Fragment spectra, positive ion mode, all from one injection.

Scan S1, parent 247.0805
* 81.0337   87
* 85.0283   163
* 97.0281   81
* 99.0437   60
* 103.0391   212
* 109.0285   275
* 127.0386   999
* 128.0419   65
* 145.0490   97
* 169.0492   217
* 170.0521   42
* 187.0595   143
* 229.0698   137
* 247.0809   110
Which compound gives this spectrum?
The ion is C10H15O7+. Confidence 1.00. RT 773 s.
Fragment ions: 81.0337 C5H5O+; 85.0283 C4H5O2+; 97.0281 C5H5O2+; 99.0437 C5H7O2+; 103.0391 C4H7O3+; 109.0285 C6H5O2+; 127.0386 C6H7O3+; 145.0490 C6H9O4+; 169.0492 C8H9O4+; 187.0595 C8H11O5+; 229.0698 C10H13O6+; 247.0809 precursor
Chance of each structure: CC(=O)OC1C2COC(O2)C(OC(C)=O)C1O as [M+H]+ (0.09); cellulose acetate, CC(=O)OCC1OC(O)C(OC(C)=O)C(O)C1O as [M+H-H2O]+ (0.05); CC(=O)OC1C2OCC(O2)C(O)C1OC(C)=O as [M+H]+ (0.04); CC(=O)OCC1OC(O)(COC(C)=O)C(O)C1O as [M+H-H2O]+ (0.04); not listed (0.78)

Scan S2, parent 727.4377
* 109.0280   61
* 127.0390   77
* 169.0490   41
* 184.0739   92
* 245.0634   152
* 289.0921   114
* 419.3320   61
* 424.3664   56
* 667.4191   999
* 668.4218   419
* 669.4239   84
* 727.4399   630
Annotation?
C40H64NaO10+; most likely C40H64O10 as [M+Na]+. No structure assigned. Confidence 0.95. RT 795 s.
Fragment ions: 109.0280 C6H5O2+; 127.0390 C6H7O3+; 169.0490 C8H9O4+; 289.0921 C12H17O8+; 419.3320 C30H43O+; 727.4399 precursor

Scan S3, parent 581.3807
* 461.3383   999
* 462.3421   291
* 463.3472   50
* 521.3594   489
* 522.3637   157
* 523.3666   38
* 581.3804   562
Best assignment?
C34H54NaO6+; most likely C34H54O6 as [M+Na]+. No structure assigned. Confidence 0.97. RT 797 s.
Fragment ions: 521.3594 C32H50NaO4+; 581.3804 precursor

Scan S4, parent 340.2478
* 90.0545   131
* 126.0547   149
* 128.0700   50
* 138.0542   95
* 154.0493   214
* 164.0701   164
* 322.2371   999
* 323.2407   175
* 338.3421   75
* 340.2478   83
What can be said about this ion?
Tentative composition C19H34NO4+. Another ion of the same compound would help confirm this. Confidence 0.84. RT 816 s.
Fragment ions: 90.0545 C3H8NO2+; 126.0547 C6H8NO2+; 128.0700 C6H10NO2+; 138.0542 C7H8NO2+; 154.0493 C7H8NO3+; 164.0701 C9H10NO2+; 322.2371 C19H32NO3+; 340.2478 precursor

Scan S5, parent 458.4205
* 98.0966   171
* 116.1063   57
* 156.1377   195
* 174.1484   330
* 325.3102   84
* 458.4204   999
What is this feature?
C27H56NO4+; most likely C27H55NO4 as [M+H]+. No structure assigned. Confidence 0.92. RT 821 s.
Fragment ions: 98.0966 C6H12N+; 116.1063 C6H14NO+; 156.1377 C9H18NO+; 174.1484 C9H20NO2+; 325.3102 C21H41O2+; 458.4204 precursor
Chance of each structure for C27H55NO4 [M+H]+: CCCCCCCCCCCCCCCCCC(=O)OC(C)CN(CC(C)O)CC(C)O (in silico) (0.10); not listed (0.90)

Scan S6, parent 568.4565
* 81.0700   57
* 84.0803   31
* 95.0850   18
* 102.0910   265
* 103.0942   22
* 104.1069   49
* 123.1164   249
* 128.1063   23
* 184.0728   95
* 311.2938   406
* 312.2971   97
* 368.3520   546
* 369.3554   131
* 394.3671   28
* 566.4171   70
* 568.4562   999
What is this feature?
C33H62NO6+; most likely C33H61NO6 as [M+H]+. No structure assigned. Class: Fatty Acyls. Confidence 0.95. RT 836 s.
Fragment ions: 81.0700 C6H9+; 84.0803 C5H10N+; 102.0910 C5H12NO+; 104.1069 C5H14NO+; 123.1164 C9H15+; 128.1063 C7H14NO+; 184.0728 C9H12O4+•; 311.2938 C20H39O2+; 368.3520 C23H46NO2+; 394.3671 C25H48NO2+; 568.4562 precursor
Chance of each structure for C33H61NO6 [M+H]+: CCCCCCCCCCCCCCCCCC(=O)OCCN1C(C)(C)CC(OC(=O)CCC(=O)O)CC1(C)C (in silico) (0.22); not listed (0.78)

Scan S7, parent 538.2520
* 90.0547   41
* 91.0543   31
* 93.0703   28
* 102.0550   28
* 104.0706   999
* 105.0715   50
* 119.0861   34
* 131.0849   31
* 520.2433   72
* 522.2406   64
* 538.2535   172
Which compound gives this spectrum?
Ion C27H33FN7O4+; neutral C27H32FN7O4, RDBE 15; structure open. RT 840 s.
Fragment ions: 90.0547 C3H8NO2+; 104.0706 C4H10NO2+; 520.2433 C27H31FN7O3+; 538.2535 precursor

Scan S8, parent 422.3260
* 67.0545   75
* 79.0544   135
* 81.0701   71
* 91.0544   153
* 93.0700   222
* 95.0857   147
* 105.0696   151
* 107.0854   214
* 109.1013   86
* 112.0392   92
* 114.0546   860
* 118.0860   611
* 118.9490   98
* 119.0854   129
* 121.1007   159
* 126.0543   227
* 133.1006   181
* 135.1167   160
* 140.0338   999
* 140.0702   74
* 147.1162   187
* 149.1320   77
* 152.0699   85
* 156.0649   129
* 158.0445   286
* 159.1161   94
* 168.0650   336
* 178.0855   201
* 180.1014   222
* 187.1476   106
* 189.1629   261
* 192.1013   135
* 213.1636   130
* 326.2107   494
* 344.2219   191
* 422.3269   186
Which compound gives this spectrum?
The ion is C25H44NO4+. Confidence 0.99. RT 845 s.
Fragment ions: 67.0545 C5H7+; 79.0544 C6H7+; 81.0701 C6H9+; 91.0544 C7H7+; 93.0700 C7H9+; 95.0857 C7H11+; 105.0696 C8H9+; 107.0854 C8H11+; 109.1013 C8H13+; 112.0392 C5H6NO2+; 114.0546 C5H8NO2+; 118.0860 C5H12NO2+; 119.0854 C9H11+; 121.1007 C9H13+; 126.0543 C6H8NO2+; 133.1006 C10H13+; 135.1167 C10H15+; 140.0338 C6H6NO3+; 140.0702 C7H10NO2+; 147.1162 C11H15+; 149.1320 C11H17+; 152.0699 C8H10NO2+; 156.0649 C7H10NO3+; 158.0445 C6H8NO4+; 159.1161 C12H15+; 168.0650 C8H10NO3+; 178.0855 C10H12NO2+; 180.1014 C10H14NO2+; 187.1476 C14H19+; 189.1629 C14H21+; 192.1013 C11H14NO2+; 213.1636 C16H21+; 422.3269 precursor

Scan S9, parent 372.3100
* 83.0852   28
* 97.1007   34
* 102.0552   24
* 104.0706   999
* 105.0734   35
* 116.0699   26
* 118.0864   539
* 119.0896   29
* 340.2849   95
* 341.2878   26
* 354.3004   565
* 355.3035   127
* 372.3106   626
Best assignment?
The ion is C21H42NO4+. Confidence 1.00. RT 848 s.
Fragment ions: 104.0706 C4H10NO2+; 118.0864 C5H12NO2+; 340.2849 C20H38NO3+; 354.3004 C21H40NO3+; 372.3106 precursor

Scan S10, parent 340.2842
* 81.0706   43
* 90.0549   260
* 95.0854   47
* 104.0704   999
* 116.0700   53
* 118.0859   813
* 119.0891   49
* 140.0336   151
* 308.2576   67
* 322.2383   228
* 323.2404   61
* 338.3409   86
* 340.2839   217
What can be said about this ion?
C20H38NO3+; most likely C20H37NO3 as [M+H]+. No structure assigned. Class: Carboxylic acids and derivatives. Confidence 0.95. RT 855 s.
Fragment ions: 81.0706 C6H9+; 90.0549 C3H8NO2+; 95.0854 C7H11+; 104.0704 C4H10NO2+; 116.0700 C5H10NO2+; 118.0859 C5H12NO2+; 308.2576 C19H34NO2+; 340.2839 precursor

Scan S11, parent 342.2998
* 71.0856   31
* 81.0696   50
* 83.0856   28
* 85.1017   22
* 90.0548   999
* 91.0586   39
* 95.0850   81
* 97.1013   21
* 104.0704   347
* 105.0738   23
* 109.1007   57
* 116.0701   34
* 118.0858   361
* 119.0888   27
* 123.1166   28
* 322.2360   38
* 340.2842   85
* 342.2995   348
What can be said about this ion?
C20H40NO3+; most likely C20H39NO3 as [M+H]+. No structure assigned. Confidence 0.99. RT 858 s.
Fragment ions: 81.0696 C6H9+; 90.0548 C3H8NO2+; 95.0850 C7H11+; 104.0704 C4H10NO2+; 109.1007 C8H13+; 118.0858 C5H12NO2+; 342.2995 precursor

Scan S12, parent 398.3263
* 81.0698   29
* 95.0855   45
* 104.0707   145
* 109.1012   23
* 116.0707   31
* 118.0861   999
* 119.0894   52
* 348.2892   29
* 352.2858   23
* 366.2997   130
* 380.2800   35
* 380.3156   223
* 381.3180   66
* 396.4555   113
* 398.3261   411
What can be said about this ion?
The ion is C23H44NO4+. Confidence 1.00. RT 868 s.
Fragment ions: 95.0855 C7H11+; 104.0707 C4H10NO2+; 118.0861 C5H12NO2+; 366.2997 C22H40NO3+; 380.3156 C23H42NO3+; 398.3261 precursor

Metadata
Species: Melophlus (sponge)
Study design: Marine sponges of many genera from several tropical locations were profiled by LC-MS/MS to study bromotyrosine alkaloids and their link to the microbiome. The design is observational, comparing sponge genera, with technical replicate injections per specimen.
Run details: material: frozen sponge tissue; setting: Guam; extract: dichloromethane-methanol (1:1); method: C18 reversed phase, positive ESI, Bruker ImpactII Qq-TOF
Study: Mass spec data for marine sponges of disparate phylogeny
